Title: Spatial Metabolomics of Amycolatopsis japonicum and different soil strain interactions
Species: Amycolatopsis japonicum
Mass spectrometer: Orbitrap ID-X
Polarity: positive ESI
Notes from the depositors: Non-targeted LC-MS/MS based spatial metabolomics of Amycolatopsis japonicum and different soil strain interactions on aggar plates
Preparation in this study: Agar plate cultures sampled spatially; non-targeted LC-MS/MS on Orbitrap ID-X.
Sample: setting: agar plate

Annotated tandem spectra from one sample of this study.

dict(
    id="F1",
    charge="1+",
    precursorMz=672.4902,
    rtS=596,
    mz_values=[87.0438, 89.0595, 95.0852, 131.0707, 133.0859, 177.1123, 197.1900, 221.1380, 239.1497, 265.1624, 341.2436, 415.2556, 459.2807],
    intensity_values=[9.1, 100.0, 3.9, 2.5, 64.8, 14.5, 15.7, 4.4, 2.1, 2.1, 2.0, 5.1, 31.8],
    annotation=["C4H7O2+", "C4H9O2+", "", "", "C6H13O3+", "C8H17O4+", "C13H25O+", "C10H21O5+", "", "", "", "", "C20H43O11+"]
)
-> Ion C33H70NO12+, likely [M+NH4]+ of C33H66O12; structure open. (p = 0.97).
Possible structures for C33H66O12 [M+NH4]+ (probability): CCCCCCCCCCCCC(=O)OCCOCCOCCOCCOCCOCCOCCOCCOCCOCCO (in silico) (0.09); CCCCCCCCCCCCCOC(=O)COCCOCCOCCOCCOCCOCCOCCOCCOCCO (in silico) (0.04); none of these (0.87)

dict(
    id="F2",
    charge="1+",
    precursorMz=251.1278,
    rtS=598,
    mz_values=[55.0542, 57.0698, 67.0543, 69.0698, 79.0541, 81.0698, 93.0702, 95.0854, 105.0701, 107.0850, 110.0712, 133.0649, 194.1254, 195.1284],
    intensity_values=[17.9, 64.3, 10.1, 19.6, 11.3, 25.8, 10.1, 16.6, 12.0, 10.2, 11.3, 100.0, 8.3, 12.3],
    annotation=["C4H7+", "C4H9+", "C5H7+", "C5H9+", "C6H7+", "C6H9+", "C7H9+", "C7H11+", "C8H9+", "C8H11+", "", "C9H9O+", "", ""]
)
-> Ion C14H19O4+, likely [M+H]+ of C14H18O4; structure open. (p = 0.96)

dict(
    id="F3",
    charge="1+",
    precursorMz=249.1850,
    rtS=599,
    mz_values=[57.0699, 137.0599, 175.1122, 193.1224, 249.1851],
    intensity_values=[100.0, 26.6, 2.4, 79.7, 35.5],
    annotation=["C4H9+", "C8H9O2+", "", "C12H17O2+ loss of C4H8", "C16H25O2+ (precursor)"]
)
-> The ion is C16H25O2+. (p = 1.00)

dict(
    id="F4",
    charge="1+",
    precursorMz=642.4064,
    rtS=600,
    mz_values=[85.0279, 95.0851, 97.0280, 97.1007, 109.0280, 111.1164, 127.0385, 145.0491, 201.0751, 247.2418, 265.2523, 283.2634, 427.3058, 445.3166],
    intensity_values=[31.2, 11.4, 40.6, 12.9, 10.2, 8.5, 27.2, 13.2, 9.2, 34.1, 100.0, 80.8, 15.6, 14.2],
    annotation=["C4H5O2+", "C7H11+", "C5H5O2+", "C7H13+", "C6H5O2+", "C8H15+", "C6H7O3+", "C6H9O4+", "C9H13O5+", "C18H31+", "C18H33O+", "C18H35O2+", "", "C24H45O7+"]
)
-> Ion C30H60NO13+, likely [M+NH4]+ of C30H56O13; structure open. (p = 0.99)

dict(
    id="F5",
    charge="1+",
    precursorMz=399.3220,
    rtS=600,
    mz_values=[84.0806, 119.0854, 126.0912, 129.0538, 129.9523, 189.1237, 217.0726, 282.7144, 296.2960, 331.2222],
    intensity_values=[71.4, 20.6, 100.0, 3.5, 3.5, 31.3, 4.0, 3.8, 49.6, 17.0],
    annotation=["C5H10N+", "C9H11+", "C7H12NO+", "", "", "C8H17N2O3+", "", "", "", ""]
)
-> Ion C22H43N2O4+, likely [M+H]+ of C22H42N2O4; structure open. Class: Carboxylic acids and derivatives. (p = 0.98).
Possible structures for C22H42N2O4 [M+H]+ (probability): CCCCCCCCCCCCCC(=O)NCCCCC(NC(C)=O)C(=O)O (in silico) (0.09); CCCCCCCCCCCCCC(=O)NC(CCCCNC(C)=O)C(=O)O (in silico) (0.08); none of these (0.83)

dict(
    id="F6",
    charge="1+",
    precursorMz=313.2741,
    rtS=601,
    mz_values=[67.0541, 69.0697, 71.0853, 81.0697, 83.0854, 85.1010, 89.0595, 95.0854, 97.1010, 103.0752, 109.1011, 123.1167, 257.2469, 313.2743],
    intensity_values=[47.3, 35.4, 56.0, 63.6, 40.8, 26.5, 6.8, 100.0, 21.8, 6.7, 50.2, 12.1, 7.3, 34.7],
    annotation=["C5H7+", "C5H9+", "C5H11+", "C6H9+", "C6H11+", "C6H13+", "", "C7H11+", "C7H13+", "C5H11O2+", "C8H13+", "C9H15+", "C16H33O2+ loss of C3H4O", "C19H37O3+ (precursor)"]
)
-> The ion is C19H37O3+. Class: Glycerolipids. (p = 1.00)

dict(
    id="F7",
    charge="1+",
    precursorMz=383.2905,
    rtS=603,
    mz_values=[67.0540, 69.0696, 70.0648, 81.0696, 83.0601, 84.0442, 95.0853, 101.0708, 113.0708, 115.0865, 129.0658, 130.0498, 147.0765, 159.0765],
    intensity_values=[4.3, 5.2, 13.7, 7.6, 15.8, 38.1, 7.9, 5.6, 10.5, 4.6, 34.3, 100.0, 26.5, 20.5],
    annotation=["", "", "", "C6H9+", "C4H7N2+", "C4H6NO+", "C7H11+", "C4H9N2O+", "", "", "C5H9N2O2+", "C5H8NO3+", "C5H11N2O3+", ""]
)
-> C21H38N2O4, seen as [M+H]+: FA 16:1 amide of glutamine. The chain is known only by its carbons and double bonds. (N-acyl amide)

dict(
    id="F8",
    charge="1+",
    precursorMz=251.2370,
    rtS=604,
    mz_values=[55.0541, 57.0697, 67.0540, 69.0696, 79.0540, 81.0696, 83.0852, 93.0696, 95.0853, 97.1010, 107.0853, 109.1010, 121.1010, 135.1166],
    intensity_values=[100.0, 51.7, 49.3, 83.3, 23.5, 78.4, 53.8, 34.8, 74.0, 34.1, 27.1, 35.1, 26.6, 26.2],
    annotation=["C4H7+", "C4H9+", "C5H7+", "C5H9+", "C6H7+", "C6H9+", "C6H11+", "C7H9+", "C7H11+", "C7H13+", "C8H11+", "C8H13+", "C9H13+", "C10H15+"]
)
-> The ion is C17H31O+. (p = 1.00)

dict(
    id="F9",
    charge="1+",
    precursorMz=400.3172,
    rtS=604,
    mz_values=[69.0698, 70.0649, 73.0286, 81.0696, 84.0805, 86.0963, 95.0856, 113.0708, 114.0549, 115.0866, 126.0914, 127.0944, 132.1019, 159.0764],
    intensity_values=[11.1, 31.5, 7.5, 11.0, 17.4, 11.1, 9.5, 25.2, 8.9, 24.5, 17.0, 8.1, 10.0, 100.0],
    annotation=["C5H9+", "C4H8N+", "", "C6H9+", "", "", "C7H11+", "C5H9N2O+", "C5H8NO2+", "C5H11N2O+", "", "", "", "C6H11N2O3+"]
)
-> C21H41N3O4, [M+H]+: Citrulline-C15:0 or an isomer (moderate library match). CCCCCCCCCCCCCCC(=O)NC(CCCNC(N)=O)C(=O)O Chain, branch and double-bond positions are not determined.

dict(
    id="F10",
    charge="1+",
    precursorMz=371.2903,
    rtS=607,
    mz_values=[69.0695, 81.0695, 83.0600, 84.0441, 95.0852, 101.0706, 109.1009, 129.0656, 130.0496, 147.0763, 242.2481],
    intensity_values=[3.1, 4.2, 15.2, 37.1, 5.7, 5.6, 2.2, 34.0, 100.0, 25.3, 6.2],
    annotation=["", "C6H9+", "C4H7N2+", "C4H6NO+", "C7H11+", "C4H9N2O+", "", "C5H9N2O2+", "C5H8NO3+", "C5H11N2O3+", "C15H32NO+"]
)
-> Ion C20H39N2O4+, likely [M+H]+ of C20H38N2O4; structure open. Class: Carboxylic acids and derivatives. (p = 0.99).
Possible structures for C20H38N2O4 [M+H]+ (probability): 5-amino-5-oxo-2-(pentadecanoylamino)pentanoic acid, CCCCCCCCCCCCCCC(=O)NC(CCC(N)=O)C(=O)O (in silico) (0.09); none of these (0.91)

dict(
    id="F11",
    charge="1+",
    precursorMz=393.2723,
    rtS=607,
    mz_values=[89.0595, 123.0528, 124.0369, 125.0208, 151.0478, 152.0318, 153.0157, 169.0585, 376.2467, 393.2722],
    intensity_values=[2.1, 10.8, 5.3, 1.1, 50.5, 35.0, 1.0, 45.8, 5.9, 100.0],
    annotation=["", "C4H8N2NaO+", "C4H7NNaO2+", "", "C5H8N2NaO2+", "C5H7NNaO3+", "", "C5H10N2NaO3+", "", "C20H38N2NaO4+ (precursor)"]
)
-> Ion C20H38N2NaO4+, likely [M+Na]+ of C20H38N2O4; structure open. Class: Carboxylic acids and derivatives. (p = 0.99).
Possible structures for C20H38N2O4 [M+Na]+ (probability): 5-amino-5-oxo-2-(pentadecanoylamino)pentanoic acid, CCCCCCCCCCCCCCC(=O)NC(CCC(N)=O)C(=O)O (in silico) (0.07); none of these (0.93)

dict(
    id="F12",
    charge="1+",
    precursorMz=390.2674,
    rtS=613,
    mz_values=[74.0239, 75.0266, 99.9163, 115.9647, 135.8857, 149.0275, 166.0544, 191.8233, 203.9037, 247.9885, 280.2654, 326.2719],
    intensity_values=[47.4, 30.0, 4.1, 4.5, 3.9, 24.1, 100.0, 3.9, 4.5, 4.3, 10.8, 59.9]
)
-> Not annotated.

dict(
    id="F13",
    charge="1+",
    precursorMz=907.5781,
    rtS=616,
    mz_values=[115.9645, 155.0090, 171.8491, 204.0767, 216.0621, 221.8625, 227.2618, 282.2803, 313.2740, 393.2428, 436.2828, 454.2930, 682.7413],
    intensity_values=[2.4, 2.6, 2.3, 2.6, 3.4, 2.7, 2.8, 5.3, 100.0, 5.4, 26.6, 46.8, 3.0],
    annotation=["", "", "", "", "", "", "", "", "C19H37O3+", "", "", "", ""]
)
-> The ion is C42H89N2O14P2+. Class: Glycerophospholipids. (p = 0.99)

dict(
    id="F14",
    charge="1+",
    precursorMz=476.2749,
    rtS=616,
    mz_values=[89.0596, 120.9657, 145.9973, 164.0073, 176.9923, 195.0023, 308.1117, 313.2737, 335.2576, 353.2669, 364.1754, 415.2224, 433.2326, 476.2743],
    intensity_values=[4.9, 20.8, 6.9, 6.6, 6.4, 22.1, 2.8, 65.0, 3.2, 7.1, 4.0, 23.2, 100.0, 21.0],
    annotation=["", "", "C2H6NNaO3P+", "C2H8NNaO4P+", "C3H7NaO5P+", "C3H9NaO6P+", "", "C19H37O3+", "", "C19H38NaO4+", "", "C19H37NaO6P+ loss of C2H7NO", "C19H39NaO7P+ loss of C2H5N", "C21H44NNaO7P+ (precursor)"]
)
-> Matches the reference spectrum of LPE 16:0: C21H44NO7P, ion [M+Na]+. Branching and the place of the chain on the backbone are not determined. Belongs to lysophosphatidylethanolamine.

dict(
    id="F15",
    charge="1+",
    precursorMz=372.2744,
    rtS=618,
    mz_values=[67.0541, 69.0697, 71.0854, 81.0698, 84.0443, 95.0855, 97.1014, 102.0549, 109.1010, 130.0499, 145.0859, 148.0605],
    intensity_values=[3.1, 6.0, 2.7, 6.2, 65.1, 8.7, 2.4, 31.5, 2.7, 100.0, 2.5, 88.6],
    annotation=["", "C5H9+", "", "C6H9+", "C4H6NO+", "C7H11+", "", "C4H8NO2+", "", "C5H8NO3+", "", "C5H10NO4+"]
)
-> Ion C20H38NO5+, likely [M+H]+ of C20H37NO5; structure open. Class: Carboxylic acids and derivatives. (p = 1.00).
Possible structures for C20H37NO5 [M+H]+ (probability): 2-(pentadecanoylamino)pentanedioic acid, CCCCCCCCCCCCCCC(=O)NC(CCC(=O)O)C(=O)O (in silico) (0.10); none of these (0.90)

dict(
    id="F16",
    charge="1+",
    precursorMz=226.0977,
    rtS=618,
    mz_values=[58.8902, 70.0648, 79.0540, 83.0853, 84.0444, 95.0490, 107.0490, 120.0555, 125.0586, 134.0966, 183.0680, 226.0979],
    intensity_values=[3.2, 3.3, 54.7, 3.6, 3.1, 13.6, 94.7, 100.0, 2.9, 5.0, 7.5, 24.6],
    annotation=["", "", "C6H7+", "", "", "C6H7O+", "C7H7O+ (*c1cc(C)ccc1O)", "C6H6N3+ (*n1nc2ccccc2n1)", "", "", "", "C13H12N3O+ (precursor)"]
)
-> [M+H]+ of C13H11N3O: Drometrizole, Cc1ccc(O)c(-n2nc3ccccc3n2)c1. Class: Azoles. (p = 0.94).
Possible structures for C13H11N3O [M+H]+ (probability): Drometrizole, Cc1ccc(O)c(-n2nc3ccccc3n2)c1 (0.94); none of these (0.06)

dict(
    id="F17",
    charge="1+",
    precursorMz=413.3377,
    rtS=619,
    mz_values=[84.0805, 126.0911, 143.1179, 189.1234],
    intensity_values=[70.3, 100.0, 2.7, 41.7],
    annotation=["C5H10N+", "C7H12NO+", "", "C8H17N2O3+"]
)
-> Ion C23H45N2O4+, likely [M+H]+ of C23H44N2O4; structure open. Class: Carboxylic acids and derivatives. (p = 0.99).
Possible structures for C23H44N2O4 [M+H]+ (probability): CCCCCCCCCCCCCCC(=O)NC(CCCCNC(C)=O)C(=O)O (in silico) (0.10); CCCCCCCCCCCCCCC(=O)NCCCCC(NC(C)=O)C(=O)O (in silico) (0.07); none of these (0.83)

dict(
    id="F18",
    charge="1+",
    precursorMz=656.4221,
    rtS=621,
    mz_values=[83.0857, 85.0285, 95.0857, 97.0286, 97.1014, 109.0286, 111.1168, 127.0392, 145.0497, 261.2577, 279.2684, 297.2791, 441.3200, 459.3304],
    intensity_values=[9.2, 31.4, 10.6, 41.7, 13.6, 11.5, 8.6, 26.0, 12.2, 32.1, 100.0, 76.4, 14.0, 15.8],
    annotation=["C6H11+", "C4H5O2+", "C7H11+", "C5H5O2+", "C7H13+", "C6H5O2+", "C8H15+", "C6H7O3+", "C6H9O4+", "C19H33+", "C19H35O+", "C19H37O2+", "", "C25H47O7+"]
)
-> Ion C31H62NO13+, likely [M+NH4]+ of C31H58O13; structure open. (p = 0.99)

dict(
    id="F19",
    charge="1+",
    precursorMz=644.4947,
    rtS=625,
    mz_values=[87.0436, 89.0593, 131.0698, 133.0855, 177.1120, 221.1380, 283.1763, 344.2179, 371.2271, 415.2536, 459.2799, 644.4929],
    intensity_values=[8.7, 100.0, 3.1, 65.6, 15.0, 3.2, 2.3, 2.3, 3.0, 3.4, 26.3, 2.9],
    annotation=["C4H7O2+", "C4H9O2+", "C6H11O3+", "C6H13O3+", "C8H17O4+", "C10H21O5+", "", "", "C16H35O9+", "C18H39O10+", "C20H43O11+", "C32H70NO11+ (precursor)"]
)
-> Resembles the [M+NH4]+ spectrum of Polidocanol (CCCCCCCCCCCCOCCOCCOCCOCCOCCOCCOCCOCCOCCO, m/z 600.4681); the precursor differs by +C2H4O. That gives C32H66O11 ([M+NH4]+). The formula is firmer than the structure.

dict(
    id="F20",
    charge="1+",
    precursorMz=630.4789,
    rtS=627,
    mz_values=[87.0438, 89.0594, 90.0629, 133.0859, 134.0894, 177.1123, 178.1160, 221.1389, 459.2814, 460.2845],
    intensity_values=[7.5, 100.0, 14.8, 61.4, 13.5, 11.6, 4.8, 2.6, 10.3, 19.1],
    annotation=["C4H7O2+", "C4H9O2+", "", "C6H13O3+", "", "C8H17O4+", "", "", "", ""]
)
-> Ion C31H68NO11+, likely [M+NH4]+ of C31H64O11; structure open. Class: Organooxygen compounds. (p = 0.92).
Possible structures for C31H64O11 [M+NH4]+ (probability): CCCCCCCCCCCOCCOCCOCCOCCOCCOCCOCCOCCOCCOCCO (0.25); CCCCCC(CCCCC)OCCOCCOCCOCCOCCOCCOCCOCCOCCOCCO (0.10); CCCCCCCCCC(C)OCCOCCOCCOCCOCCOCCOCCOCCOCCOCCO (in silico) (0.03); none of these (0.62)
